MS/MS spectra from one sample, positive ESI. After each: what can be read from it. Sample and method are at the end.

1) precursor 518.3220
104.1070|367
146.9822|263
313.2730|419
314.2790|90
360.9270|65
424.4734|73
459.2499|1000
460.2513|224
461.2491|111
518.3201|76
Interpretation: [M+Na]+ of LPC 16:0, C24H50NO7P. Estimated probability 0.91. It comes off at 6.8 min.
Annotated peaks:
- 104.1070 C5H14NO+
- 146.9822 C2H5NaO4P+
- 313.2730 C19H37O3+
- 459.2499 C21H41NaO7P+
- 518.3201 C24H50NNaO7P+ precursor

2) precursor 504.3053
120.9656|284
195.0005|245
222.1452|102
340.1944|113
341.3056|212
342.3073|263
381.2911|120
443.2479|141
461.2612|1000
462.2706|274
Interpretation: Ion formula C23H48NNaO7P+; adduct and structure open. Likely class: Glycerophospholipids. Estimated probability 0.97. It comes off at 7.3 min.
Annotated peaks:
- 222.1452 C11H21NNaO2+
- 341.3056 C21H41O3+
- 443.2479 C21H41NaO6P+
- 461.2612 C21H43NaO7P+

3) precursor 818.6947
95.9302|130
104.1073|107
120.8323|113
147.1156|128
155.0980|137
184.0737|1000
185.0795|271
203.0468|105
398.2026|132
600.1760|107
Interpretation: Lipid: PC O-39:0 (C47H96NO7P, [M+H]+). It comes off at 7.5 min.
Annotated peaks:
- 104.1073 C5H14NO+
- 147.1156 C11H15+

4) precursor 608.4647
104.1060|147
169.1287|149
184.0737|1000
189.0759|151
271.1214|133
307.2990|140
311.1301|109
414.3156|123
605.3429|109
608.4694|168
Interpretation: [M+H]+ of LPC 24:0, C32H66NO7P (rule-based lipid annotation). It comes off at 8.1 min.
Annotated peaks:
- 104.1060 C5H14NO+
- 307.2990 C21H39O+
- 608.4694 C32H67NO7P+ precursor

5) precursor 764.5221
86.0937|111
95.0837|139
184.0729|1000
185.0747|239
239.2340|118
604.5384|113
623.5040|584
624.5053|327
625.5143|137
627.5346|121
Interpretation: Ion formula C43H75NO8P+; adduct and structure open. Likely class: Glycerophospholipids. Estimated probability 0.95. It comes off at 9.8 min.
Annotated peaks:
- 239.2340 C16H31O+
- 604.5384 C42H70NO+
- 623.5040 C41H67O4+
- 624.5053 C37H71NO4P+
- 625.5143 C41H69O4+
- 627.5346 C41H71O4+

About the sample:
Species named by the depositors: Homo sapiens
Acquired on: maXis
Preparation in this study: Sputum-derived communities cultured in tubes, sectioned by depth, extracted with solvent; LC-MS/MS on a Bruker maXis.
Material: sputum culture section
Treatment: untreated
Project: 3D WinCF Tubes
Keywords: cystic fibrosis
